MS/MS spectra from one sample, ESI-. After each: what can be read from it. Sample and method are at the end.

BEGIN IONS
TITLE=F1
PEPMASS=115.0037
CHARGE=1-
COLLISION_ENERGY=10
71.0140 999 C3H3O2- (CO2 lost)
97.9316 489
115.0040 476 C4H3O4- (precursor)
99.9257 434
END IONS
Likely formula C4H4O4 ([M-H]-, ion C4H3O4-). Elutes at 6.9 min.
Possible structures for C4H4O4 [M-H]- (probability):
Fumaric acid, O=C(O)C=CC(=O)O (0.29)
2-formyl-3-hydroxyprop-2-enoic acid, O=CC(=CO)C(=O)O (0.06)
3-hydroxy-4-oxobut-2-enoic acid, O=CC(O)=CC(=O)O (0.04)
2-methylidenepropanedioic acid, C=C(C(=O)O)C(=O)O (0.03)
none of these (0.58)

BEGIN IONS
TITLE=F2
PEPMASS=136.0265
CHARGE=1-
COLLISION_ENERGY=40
136.0266 999 C4H2N5O- (precursor)
93.0206 417
100.9259 355
99.9258 213
66.0099 207
109.0153 146
65.0146 79 C3HN2- (CHN3O lost)
END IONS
Likely formula C4H3N5O ([M-H]-, ion C4H2N5O-). Elutes at 6.7 min.

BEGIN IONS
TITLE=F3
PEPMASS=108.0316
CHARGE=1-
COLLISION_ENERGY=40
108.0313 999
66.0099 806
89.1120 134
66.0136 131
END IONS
Likely formula C3H3N5 ([M-H]-, ion C3H2N5-). Elutes at 6.9 min.
Possible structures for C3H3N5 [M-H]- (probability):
1,2-dicyanoguanidine, N#CN=C(N)NC#N (0.32)
2,4,6,7-tetrazabicyclo[3.1.1]hepta-1,4-dien-3-imine, N=c1nc2[nH]c(n1)[nH]2 (0.11)
none of these (0.57)

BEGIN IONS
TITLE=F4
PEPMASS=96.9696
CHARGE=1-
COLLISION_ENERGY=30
78.9591 999 O3P- (H2O lost)
96.9696 670 H2O4P- (precursor)
END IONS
Ion formula H2O4P-; adduct and structure open. Possibly formed in the source. Elutes at 6.7 min.

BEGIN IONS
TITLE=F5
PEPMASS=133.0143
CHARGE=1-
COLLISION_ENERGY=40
115.0037 999 C4H3O4- (H2O lost)
71.0138 597 C3H3O2- (CH2O3 lost)
133.0144 559 C4H5O5- (precursor)
72.9930 105 C2HO3- (C2H4O2 lost)
89.0247 98 C3H5O3- (CO2 lost)
97.9317 53
115.9205 42
87.0089 24 C3H3O3- (CH2O2 lost)
END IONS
[M-H]-, C4H6O5, O=C(O)CC(O)C(=O)O, Malic acid [level 2]. Compound class: Hydroxy acids and derivatives. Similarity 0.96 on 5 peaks. Elutes at 6.7 min.

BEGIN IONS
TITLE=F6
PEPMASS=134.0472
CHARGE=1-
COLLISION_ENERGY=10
134.0473 999 C5H4N5- (precursor)
66.0098 81
107.0236 79
116.0072 32
107.0367 14 C4H3N4- (HCN lost)
END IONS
Ion formula C5H4N5-; adduct and structure open. Elutes at 6.9 min.

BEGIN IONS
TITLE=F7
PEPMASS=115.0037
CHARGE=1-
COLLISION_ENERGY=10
71.0139 999 C3H3O2- (CO2 lost)
97.9316 555
99.9257 401
115.0039 384 C4H3O4- (precursor)
END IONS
Likely formula C4H4O4 ([M-H]-, ion C4H3O4-). Elutes at 7.1 min.
Possible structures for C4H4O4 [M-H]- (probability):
Fumaric acid, O=C(O)C=CC(=O)O (0.29)
2-formyl-3-hydroxyprop-2-enoic acid, O=CC(=CO)C(=O)O (0.06)
3-hydroxy-4-oxobut-2-enoic acid, O=CC(O)=CC(=O)O (0.04)
2-methylidenepropanedioic acid, C=C(C(=O)O)C(=O)O (0.03)
none of these (0.58)

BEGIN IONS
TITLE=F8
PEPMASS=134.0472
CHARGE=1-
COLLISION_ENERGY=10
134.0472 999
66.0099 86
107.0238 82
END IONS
Ion formula C5H4N5-; adduct and structure open. Elutes at 7.0 min.

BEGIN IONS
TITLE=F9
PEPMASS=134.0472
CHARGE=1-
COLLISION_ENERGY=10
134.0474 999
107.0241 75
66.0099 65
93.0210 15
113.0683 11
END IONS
Ion formula C5H4N5-; adduct and structure open. Elutes at 6.8 min.

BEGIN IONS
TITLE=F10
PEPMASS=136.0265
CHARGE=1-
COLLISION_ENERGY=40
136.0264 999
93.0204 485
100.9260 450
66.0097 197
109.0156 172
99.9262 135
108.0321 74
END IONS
Likely formula C4H3N5O ([M-H]-, ion C4H2N5O-). Elutes at 7.0 min.

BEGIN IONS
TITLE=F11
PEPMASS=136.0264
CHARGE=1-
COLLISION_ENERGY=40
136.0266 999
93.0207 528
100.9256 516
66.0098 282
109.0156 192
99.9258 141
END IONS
Likely formula C4H3N5O ([M-H]-, ion C4H2N5O-). Elutes at 6.8 min.

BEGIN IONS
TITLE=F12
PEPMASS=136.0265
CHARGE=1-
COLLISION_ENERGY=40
136.0265 999 C4H2N5O- (precursor)
93.0207 456
100.9261 221
66.0098 208
109.0155 145
108.0318 91
65.0146 87 C3HN2- (CHN3O lost)
50.0610 69
104.8993 65
END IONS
Likely formula C4H3N5O ([M-H]-, ion C4H2N5O-). Elutes at 6.9 min.

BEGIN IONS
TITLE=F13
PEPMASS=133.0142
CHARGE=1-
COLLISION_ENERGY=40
115.0038 999 C4H3O4- (H2O lost)
71.0139 600 C3H3O2- (CH2O3 lost)
133.0146 524 C4H5O5- (precursor)
72.9932 156 C2HO3- (C2H4O2 lost)
115.9210 100
89.0242 83 C3H5O3- (CO2 lost)
97.9315 51
END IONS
Ion formula C4H5O5-; adduct and structure open. Class: Hydroxy acids and derivatives. Elutes at 6.8 min.

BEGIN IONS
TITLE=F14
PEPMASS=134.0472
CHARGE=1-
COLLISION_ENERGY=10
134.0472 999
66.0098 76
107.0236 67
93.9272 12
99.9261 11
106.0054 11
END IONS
Ion formula C5H4N5-; adduct and structure open. Elutes at 6.9 min.

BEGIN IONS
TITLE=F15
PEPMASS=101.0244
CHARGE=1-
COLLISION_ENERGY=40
59.0141 999 C2H3O2- (C2H2O lost)
96.9138 790
END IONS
Ion formula C4H5O3-; adduct and structure open. Possibly formed in the source. Elutes at 6.6 min.

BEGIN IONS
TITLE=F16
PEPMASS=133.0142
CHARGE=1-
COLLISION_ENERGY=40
115.0038 999 C4H3O4- (H2O lost)
71.0140 570 C3H3O2- (CH2O3 lost)
133.0145 445 C4H5O5- (precursor)
115.9213 284
97.9314 192
72.9932 165 C2HO3- (C2H4O2 lost)
100.9338 70
57.9835 66
80.0637 60
END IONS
Ion formula C4H5O5-; adduct and structure open. Elutes at 7.0 min.

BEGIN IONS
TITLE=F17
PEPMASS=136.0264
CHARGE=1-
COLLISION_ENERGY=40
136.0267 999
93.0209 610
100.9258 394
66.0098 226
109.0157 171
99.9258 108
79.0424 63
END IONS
Likely formula C4H3N5O ([M-H]-, ion C4H2N5O-). Elutes at 7.1 min.

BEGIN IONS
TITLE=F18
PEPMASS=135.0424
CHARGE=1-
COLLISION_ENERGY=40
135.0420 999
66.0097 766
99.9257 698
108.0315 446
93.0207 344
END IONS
Likely formula C4H4N6 ([M-H]-, ion C4H3N6-). Elutes at 6.6 min.
Possible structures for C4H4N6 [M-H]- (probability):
[1,2,4]triazolo[1,5-a][1,3,5]triazin-7-amine, Nc1ncnc2ncnn12 (0.05)
4,6-diamino-1,3,5-triazine-2-carbonitrile, N#Cc1nc(N)nc(N)n1 (0.05)
N=c1nc2nc[nH]nc-2[nH]1 (in silico) (0.03)
none of these (0.87)

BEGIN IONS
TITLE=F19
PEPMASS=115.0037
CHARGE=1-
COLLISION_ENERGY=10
71.0138 999 C3H3O2- (CO2 lost)
115.0035 507 C4H3O4- (precursor)
99.9259 259
97.9315 213
END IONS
Likely formula C4H4O4 ([M-H]-, ion C4H3O4-). Elutes at 6.8 min.
Possible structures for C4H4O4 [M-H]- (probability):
Fumaric acid, O=C(O)C=CC(=O)O (0.37)
3-hydroxy-4-oxobut-2-enoic acid, O=CC(O)=CC(=O)O (0.07)
none of these (0.56)

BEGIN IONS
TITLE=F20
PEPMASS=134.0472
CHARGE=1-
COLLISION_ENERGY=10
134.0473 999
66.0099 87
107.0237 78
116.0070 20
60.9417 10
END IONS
Ion formula C5H4N5-; adduct and structure open. Elutes at 6.7 min.

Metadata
Instrument: Thermo Orbitrap Exploris 120
Run details: run type: pooled QC; chromatography: HILIC; Atlantis Premier BEH Z-HILIC Column (2.1 × 100 mm, 1.7 μm); material: Colon
Study: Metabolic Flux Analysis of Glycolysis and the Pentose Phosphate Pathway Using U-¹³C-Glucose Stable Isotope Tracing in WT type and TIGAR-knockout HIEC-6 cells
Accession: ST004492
